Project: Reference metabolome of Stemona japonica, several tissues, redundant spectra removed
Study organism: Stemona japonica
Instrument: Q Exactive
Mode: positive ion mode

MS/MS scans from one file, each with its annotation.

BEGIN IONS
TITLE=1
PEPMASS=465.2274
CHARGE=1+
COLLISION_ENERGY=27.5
79.0549 8 C6H7+
81.0704 3
91.0547 11 C7H7+
93.0705 3
103.0544 5 C8H7+
105.0702 23 C8H9+
119.0494 9 C8H7O+
120.0571 3
121.0650 11 C8H9O+
135.0805 100 C9H11O+
136.0837 3
137.0597 17 C8H9O2+
147.0443 11 C9H7O2+
151.0753 11 C9H11O2+
163.0755 5 C10H11O2+
167.0702 2
179.0702 5 C10H11O3+
209.0959 3
239.1431 3
243.1384 3
252.1142 4
255.1026 6 C16H15O3+
267.1371 5 C18H19O2+
270.1246 11 C17H18O3+•
285.1483 44 C18H21O3+
293.2115 7
367.2473 4
465.2267 4 C28H33O6+ (precursor)
END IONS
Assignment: Formula only (level 4): ion C28H33O6+; adduct uncertain.

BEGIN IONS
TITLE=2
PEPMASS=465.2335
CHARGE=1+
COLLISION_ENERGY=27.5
59.0499 3
67.0552 6 C5H7+
69.0343 9 C4H5O+
69.0708 3
70.0659 3
79.0549 2
81.0705 4 C6H9+
85.0290 8 C4H5O2+
87.0446 6 C4H7O2+
91.0547 3
93.0705 15 C7H9+
95.0861 16 C7H11+
97.0291 6 C5H5O2+
97.0653 4
107.0860 22 C8H11+
109.1016 20 C8H13+
115.0394 10 C5H7O3+
133.0496 10 C5H9O4+
135.1169 46 C10H15+
145.0494 3
153.1275 100 C10H17O+
154.1306 3
171.1380 4
247.0968 3
288.0832 4
303.1049 4
360.1815 3
448.2336 4
END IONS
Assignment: Composition C21H37O11+; not identified further. Confidence 1.00.

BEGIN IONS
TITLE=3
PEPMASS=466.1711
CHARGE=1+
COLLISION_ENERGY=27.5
55.0187 5 C3H3O+
69.0342 12 C4H5O+
73.0291 3
81.0341 11 C5H5O+
85.0290 40 C4H5O2+
87.0082 13 C3H3O3+
97.0289 13 C5H5O2+
99.0445 6 C5H7O2+
105.0186 20 C3H5O4+
108.0447 3
109.0287 11 C6H5O2+
127.0391 29 C6H7O3+
145.0495 15 C6H9O4+
153.0699 5 C12H9+
155.0854 9 C12H11+
159.0287 8 C6H7O5+
165.0700 6 C13H9+
168.0569 7
183.0804 100 C13H11O+
189.0393 5 C7H9O6+
197.0960 5 C14H13O+
221.0960 3
225.0908 7 C15H13O2+
231.0499 11 C9H11O7+
237.0911 4
249.0908 4
291.1011 7 C19H15O3+
309.1122 4
END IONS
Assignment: Likely formula C22H24O10 ([M+NH4]+, ion C22H28NO10+). Confidence 0.97.
Chance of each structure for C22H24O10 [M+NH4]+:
- O=C(O)CC(=O)OCC1OC(OCc2cccc(Oc3ccccc3)c2)C(O)C(O)C1O (in silico) 0.12
- not listed 0.88

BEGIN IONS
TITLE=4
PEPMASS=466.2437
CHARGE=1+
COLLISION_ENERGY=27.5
67.0552 2 C5H7+
69.0343 3 C4H5O+
70.0659 5 C4H8N+
71.0500 3 C4H7O+
79.0551 2 C6H7+
85.0292 2 C4H5O2+
91.0550 2 C7H7+
95.0499 2 C6H7O+
95.0863 2 C7H11+
96.0812 3 C6H10N+
105.0706 2 C8H9+
108.0815 2 C7H10N+
110.0968 4 C7H12N+
111.0811 2 C7H11O+
122.0970 2 C8H12N+
131.0858 2 C10H11+
134.0967 4 C9H12N+
162.0921 2 C10H12NO+
162.1280 3 C11H16N+
198.1493 3 C11H20NO2+
246.1489 7 C15H20NO2+
263.0914 7 C14H15O5+
265.1087 2
334.2031 3
360.1804 16 C20H26NO5+
434.2180 7 C23H32NO7+ (loss of CH4O)
448.2335 24 C24H34NO7+ (loss of H2O)
466.2458 100 C24H36NO8+ (precursor)
END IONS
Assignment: Likely formula C24H35NO8 ([M+H]+, ion C24H36NO8+). Class: Azepines. Confidence 0.94.

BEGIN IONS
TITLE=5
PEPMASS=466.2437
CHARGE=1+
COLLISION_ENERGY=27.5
69.0343 9 C4H5O+
70.0659 5 C4H8N+
71.0499 2 C4H7O+
79.0550 2 C6H7+
83.0135 3 C4H3O2+
84.0814 2 C5H10N+
94.0657 2 C6H8N+
96.0813 2 C6H10N+
110.0971 4 C7H12N+
111.0808 24 C7H11O+
115.0393 2 C5H7O3+
122.0970 3 C8H12N+
123.0810 2 C8H11O+
127.0392 3 C6H7O3+
137.0598 2 C8H9O2+
150.0915 2 C9H12NO+
162.1281 2 C11H16N+
197.0813 2 C10H13O4+
234.1490 6 C14H20NO2+
247.0963 3 C14H15O4+
265.1078 2 C14H17O5+
322.2012 4 C18H28NO4+
334.1659 2 C18H24NO5+
360.1805 18 C20H26NO5+
422.1766 3
434.2170 13 C23H32NO7+ (loss of CH4O)
448.2337 35 C24H34NO7+ (loss of H2O)
466.2436 100 C24H36NO8+ (precursor)
END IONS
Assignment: Best ion formula, uncertain: C24H36NO8+. Confidence 0.88.

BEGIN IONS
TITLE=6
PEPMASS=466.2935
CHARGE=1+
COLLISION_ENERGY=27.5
55.0552 13 C4H7+
57.0345 8 C3H5O+
57.0708 6 C4H9+
67.0551 9 C5H7+
69.0707 20 C5H9+
71.0864 3
79.0550 5 C6H7+
81.0706 12 C6H9+
83.0863 12 C6H11+
85.1017 2
91.0547 1
93.0705 7 C7H9+
95.0861 11 C7H11+
97.0656 2
97.1016 8 C7H13+
107.0861 4
109.1017 5 C8H13+
111.0808 1
111.1171 2
121.1015 6 C9H13+
123.1170 1
135.1169 4
139.1115 1
149.1326 2
294.2802 3
325.2738 100 C20H37O3+
326.2772 5
END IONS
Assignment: Level 3: LPE 17:1 | C22H44NO7P | [M+H]+. The chain is known only by its carbons and double bonds.

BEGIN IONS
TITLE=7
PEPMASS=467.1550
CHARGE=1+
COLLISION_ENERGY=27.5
69.0342 1
70.0659 1
85.0290 2 C4H5O2+
91.0549 1
95.0497 2 C6H7O+
97.0290 1 C5H5O2+
111.0446 3 C6H7O2+
111.0809 1
119.0495 2 C8H7O+
122.0365 2
130.1594 1
137.0598 55 C8H9O2+
139.0390 100 C7H7O3+
140.0423 2
147.0441 17 C9H7O2+
151.0390 1 C8H7O3+
161.0596 1 C10H9O2+
163.0388 2 C9H7O3+
175.0755 3 C11H11O2+
179.0703 7 C10H11O3+
181.0499 1 C9H9O4+
190.0499 1
191.0535 1
193.0863 2 C11H13O3+
195.0112 1
221.0810 3 C12H13O4+
305.1019 18 C16H17O6+
450.2111 2
END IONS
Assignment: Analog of Catechin 3-O-glucose (OCC1OC(OC2Cc3c(O)cc(O)cc3OC2c2ccc(O)c(O)c2)C(O)C(O)C1O); mass difference +14.0157, +CH2. Formula C22H26O11, [M+H]+. Most simply one more CH2 (methylated form or homolog), position undetermined. The formula is firmer than the structure.

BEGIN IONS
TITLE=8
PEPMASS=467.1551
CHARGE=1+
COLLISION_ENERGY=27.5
68.9979 1
85.0293 2 C4H5O2+
95.0497 2 C6H7O+
97.0290 1 C5H5O2+
111.0442 2 C6H7O2+
119.0492 2 C8H7O+
122.0366 2
137.0597 56 C8H9O2+
139.0389 100 C7H7O3+
140.0423 1
147.0440 20 C9H7O2+
151.0390 1 C8H7O3+
161.0599 1 C10H9O2+
163.0381 1 C9H7O3+
175.0757 3 C11H11O2+
179.0702 7 C10H11O3+
181.0493 2 C9H9O4+
193.0862 1 C11H13O3+
221.0806 3 C12H13O4+
305.1017 21 C16H17O6+
END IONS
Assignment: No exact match. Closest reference: Catechin 3-O-glucose, OCC1OC(OC2Cc3c(O)cc(O)cc3OC2c2ccc(O)c(O)c2)C(O)C(O)C1O ([M+H]+ 453.1391), shifted by +14.0157 (+CH2). Formula C22H26O11, [M+H]+. Likely change: one more CH2 (methylated form or homolog). Treat the relationship as a lead only.

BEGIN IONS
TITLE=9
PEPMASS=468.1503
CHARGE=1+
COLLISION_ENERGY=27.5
57.0345 1
61.0293 1
69.0343 5 C4H5O+
73.0291 2
81.0342 3
85.0291 13 C4H5O2+
87.0446 3
97.0289 4
103.0395 2
109.0288 2
115.0393 6 C5H7O3+
118.0655 2
127.0391 6 C6H7O3+
145.0496 7 C6H9O4+
146.0600 100 C9H8NO+
147.0634 2
160.0756 3
170.0600 2
188.0707 5 C11H10NO2+
192.0655 48 C10H10NO3+
193.0689 1
216.0658 1
234.0761 5 C12H12NO4+
254.0808 2
258.0755 2
259.0807 1
282.0759 3
300.0865 2
END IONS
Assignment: Composition C21H26NO11+; not identified further. Confidence 0.99.

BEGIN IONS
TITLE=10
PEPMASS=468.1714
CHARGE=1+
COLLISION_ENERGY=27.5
57.0343 5 C3H5O+
61.0293 6 C2H5O2+
69.0343 26 C4H5O+
71.0500 3
73.0291 7 C3H5O2+
81.0342 16 C5H5O+
85.0290 88 C4H5O2+
87.0446 23 C4H7O2+
91.0397 4
97.0289 27 C5H5O2+
99.0445 6 C5H7O2+
109.0289 15 C6H5O2+
111.0808 6 C7H11O+
115.0393 100 C5H7O3+
116.0428 3
127.0391 48 C6H7O3+
133.0496 41 C5H9O4+
145.0496 58 C6H9O4+
157.0495 3
163.0387 3
163.0601 11 C6H11O5+
241.0703 3
259.0816 16 C11H15O7+
277.0919 33 C11H17O8+
306.1518 4
355.0534 4
415.1228 3
450.2128 15
END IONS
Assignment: Composition C18H30NO13+; not identified further. Confidence 0.99.

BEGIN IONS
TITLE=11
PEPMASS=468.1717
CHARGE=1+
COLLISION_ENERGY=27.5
53.0394 3
55.0187 3
57.0343 5 C3H5O+
61.0292 7 C2H5O2+
69.0343 28 C4H5O+
71.0500 4
73.0291 8 C3H5O2+
81.0342 15 C5H5O+
85.0291 88 C4H5O2+
87.0447 26 C4H7O2+
91.0396 6 C3H7O3+
97.0289 25 C5H5O2+
99.0445 6 C5H7O2+
103.0393 2
109.0288 11 C6H5O2+
111.0811 3
115.0393 100 C5H7O3+
127.0391 46 C6H7O3+
133.0497 41 C5H9O4+
134.0969 2
139.0395 3
145.0496 52 C6H9O4+
157.0499 2
163.0603 9 C6H11O5+
241.0704 4
259.0817 12 C11H15O7+
277.0919 27 C11H17O8+
450.2135 7
END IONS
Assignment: Likely formula C18H26O13 ([M+NH4]+, ion C18H30NO13+). Confidence 0.98.

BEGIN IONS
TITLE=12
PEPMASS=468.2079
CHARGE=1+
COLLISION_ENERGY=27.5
69.0343 31 C4H5O+
71.0499 15 C4H7O+
80.0502 12
81.0342 27 C5H5O+
85.0290 62 C4H5O2+
87.0447 16 C4H7O2+
97.0290 17 C5H5O2+
99.0446 16 C5H7O2+
101.0238 18 C4H5O3+
109.0288 21 C6H5O2+
111.0807 13 C7H11O+
113.0601 100 C6H9O2+
115.0393 75 C5H7O3+
122.0966 16
127.0392 33 C6H7O3+
131.0704 43 C6H11O3+
133.0497 26 C5H9O4+
145.0495 33 C6H9O4+
150.0914 25 C9H12NO+
157.0862 10 C8H13O3+
168.1019 14 C9H14NO2+
191.0815 70
236.1646 19 C14H22NO2+
277.0914 24 C11H17O8+
307.1288 24
325.1395 23
433.1614 11
450.2488 20
END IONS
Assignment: Composition C19H34NO12+; not identified further. Confidence 1.00.

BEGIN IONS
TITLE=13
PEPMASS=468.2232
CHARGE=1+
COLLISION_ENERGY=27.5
69.0343 16 C4H5O+
71.0499 4 C4H7O+
80.0501 3
83.0135 6 C4H3O2+
85.0291 7 C4H5O2+
95.0498 7 C6H7O+
95.0860 3
111.0809 40 C7H11O+
115.0394 11 C5H7O3+
122.0967 5 C8H12N+
123.0806 5 C8H11O+
127.0392 5 C6H7O3+
141.0915 5 C8H13O2+
144.0213 5
150.0913 6 C9H12NO+
155.0705 3
168.1022 9 C9H14NO2+
180.1380 5 C11H18NO+
182.1177 7 C10H16NO2+
197.0811 5 C10H13O4+
198.1126 3
247.0970 4
265.1073 7 C14H17O5+
283.1173 3
432.2037 5
450.2126 100 C23H32NO8+ (loss of H2O)
451.2150 5
468.2223 89 C23H34NO9+ (precursor)
END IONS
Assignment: Likely formula C23H33NO9 ([M+H]+, ion C23H34NO9+). Confidence 0.78.

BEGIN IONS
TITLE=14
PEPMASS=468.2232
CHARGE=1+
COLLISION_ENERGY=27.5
69.0344 2 C4H5O+
70.0659 2 C4H8N+
71.0499 1 C4H7O+
79.0551 1 C6H7+
80.0502 1 C5H6N+
85.0291 2 C4H5O2+
85.0655 1 C5H9O+
93.0706 2 C7H9+
96.0814 1 C6H10N+
111.0810 3 C7H11O+
115.0394 3 C5H7O3+
122.0965 3 C8H12N+
127.0390 2 C6H7O3+
133.0495 1 C5H9O4+
136.1123 4 C9H14N+
139.0756 3 C8H11O2+
150.0915 2 C9H12NO+
152.1071 2 C9H14NO+
154.1228 2 C9H16NO+
157.0859 2 C8H13O3+
168.1017 2 C9H14NO2+
182.1178 2 C10H16NO2+
234.1486 2 C14H20NO2+
236.1644 4 C14H22NO2+
252.1599 3 C14H22NO3+
308.1865 1 C17H26NO4+
450.2124 5 C23H32NO8+ (loss of H2O)
468.2228 100 C23H34NO9+ (precursor)
END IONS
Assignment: The ion is best explained as C23H34NO9+.

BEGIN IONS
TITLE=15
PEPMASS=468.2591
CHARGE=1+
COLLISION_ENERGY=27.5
67.0551 7 C5H7+
70.0659 8 C4H8N+
79.0548 8 C6H7+
80.0502 36 C5H6N+
81.0705 7 C6H9+
93.0704 7 C7H9+
94.0657 31 C6H8N+
96.0814 7 C6H10N+
105.0701 8 C8H9+
111.0807 9 C7H11O+
122.0967 58 C8H12N+
146.0597 13 C9H8NO+
150.0914 94 C9H12NO+
162.1276 8 C11H16N+
168.1021 52 C9H14NO2+
182.1177 13 C10H16NO2+
192.0654 7 C10H10NO3+
200.1283 32 C10H18NO3+
202.1070 8 C9H16NO4+
210.1489 28 C12H20NO2+
234.1488 19 C14H20NO2+
236.1645 72 C14H22NO2+
271.1542 11 C14H23O5+
308.1857 14 C17H26NO4+
418.2235 6 C23H32NO6+ (loss of CH6O2)
436.2334 13 C23H34NO7+ (loss of CH4O)
450.2499 51 C24H36NO7+ (loss of H2O)
468.2619 100 C24H38NO8+ (precursor)
END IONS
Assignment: Composition C24H38NO8+; not identified further. Confidence 0.98.

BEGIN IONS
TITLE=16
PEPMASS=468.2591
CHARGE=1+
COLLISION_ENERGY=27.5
67.0551 7 C5H7+
70.0659 8 C4H8N+
79.0548 8 C6H7+
80.0502 36 C5H6N+
81.0705 7 C6H9+
93.0704 7 C7H9+
94.0657 31 C6H8N+
96.0814 7 C6H10N+
105.0701 8 C8H9+
111.0807 9 C7H11O+
122.0967 58 C8H12N+
146.0597 13 C9H8NO+
150.0914 94 C9H12NO+
162.1276 8 C11H16N+
168.1021 52 C9H14NO2+
182.1177 13 C10H16NO2+
192.0654 7 C10H10NO3+
200.1283 32 C10H18NO3+
202.1070 8 C9H16NO4+
210.1489 28 C12H20NO2+
234.1488 19 C14H20NO2+
236.1645 72 C14H22NO2+
271.1542 11 C14H23O5+
308.1857 14 C17H26NO4+
418.2235 6 C23H32NO6+ (loss of CH6O2)
436.2334 13 C23H34NO7+ (loss of CH4O)
450.2499 51 C24H36NO7+ (loss of H2O)
468.2619 100 C24H38NO8+ (precursor)
END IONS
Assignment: Composition C24H38NO8+; not identified further. Confidence 0.98.

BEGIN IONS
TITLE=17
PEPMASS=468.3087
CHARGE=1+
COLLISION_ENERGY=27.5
57.0705 1
60.0816 6 C3H10N+
71.0737 3
86.0970 27 C5H12N+
98.9847 2
104.1074 3
125.0000 19 C2H6O4P+
184.0733 100 C5H15NO4P+
468.3093 3 C22H47NO7P+ (precursor)
END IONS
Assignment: LPC 14:0, C22H46NO7P, [M+H]+; lysophosphatidylcholine by its class-specific fragments.

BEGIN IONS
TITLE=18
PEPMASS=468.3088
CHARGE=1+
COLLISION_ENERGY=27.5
55.0551 12 C4H7+
57.0343 5 C3H5O+
57.0708 5 C4H9+
67.0550 8 C5H7+
69.0706 15 C5H9+
71.0862 3
79.0549 3
81.0706 10 C6H9+
83.0862 11 C6H11+
89.0603 2
93.0704 5 C7H9+
95.0861 9 C7H11+
97.0656 2
97.1018 6 C7H13+
107.0858 4 C8H11+
109.1016 3
111.1172 2
113.0001 17 CH6O4P+
121.1015 3
133.0859 2
135.1171 3
149.1327 3
169.0261 22 C4H10O5P+
265.2523 2
283.1758 2
339.2893 100 C21H39O3+
340.2939 3
433.2683 1
END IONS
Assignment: Likely formula C22H43O7P ([M+NH4]+, ion C22H47NO7P+). Class: Glycerophospholipids. Confidence 0.95.
Chance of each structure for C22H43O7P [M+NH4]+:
- CCCCCCCCC=CCCCCCCCC(=O)OCC(O)COP(=O)(O)OC 0.49
- CCCCCCCCC=CCCCCCCCC(=O)OC(CO)COP(=O)(O)OC 0.07
- not listed 0.44

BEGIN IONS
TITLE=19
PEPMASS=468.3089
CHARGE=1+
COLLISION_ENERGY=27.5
57.0709 4
58.0659 1
60.0817 15 C3H10N+
67.0549 2
69.0705 1
71.0737 5
71.0861 3
81.0705 2
85.1018 1
86.0970 46 C5H12N+
95.0860 2
98.9847 3
104.1074 100 C5H14NO+
105.1106 2
109.1018 1
125.0000 28 C2H6O4P+
163.0151 1
184.0734 98 C5H15NO4P+
185.0768 2
285.2421 2
450.2981 9 C22H45NO6P+ (loss of H2O)
468.3090 36 C22H47NO7P+ (precursor)
END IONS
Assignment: LPC 14:0, C22H46NO7P, [M+H]+; lysophosphatidylcholine by its class-specific fragments. The spectrum gives chain length, not branching or attachment site.

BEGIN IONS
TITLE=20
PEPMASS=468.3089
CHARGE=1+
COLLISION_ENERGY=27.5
55.0551 10 C4H7+
57.0344 7 C3H5O+
57.0707 5 C4H9+
67.0551 12 C5H7+
69.0708 17 C5H9+
71.0864 3
79.0551 3
81.0706 11 C6H9+
83.0862 11 C6H11+
85.1020 2
89.0603 4 C4H9O2+
93.0704 5 C7H9+
95.0860 11 C7H11+
97.0652 2
97.1017 7 C7H13+
107.0858 3
109.1014 5 C8H13+
111.1171 3
113.0001 21 CH6O4P+
121.1011 8 C9H13+
133.0855 2
135.1170 4
169.0260 20 C4H10O5P+
265.2529 2
283.1759 2
339.2894 100 C21H39O3+
340.2929 4
434.4069 2
END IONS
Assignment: Composition C22H47NO7P+; not identified further. Class: Glycerophospholipids. Confidence 1.00.
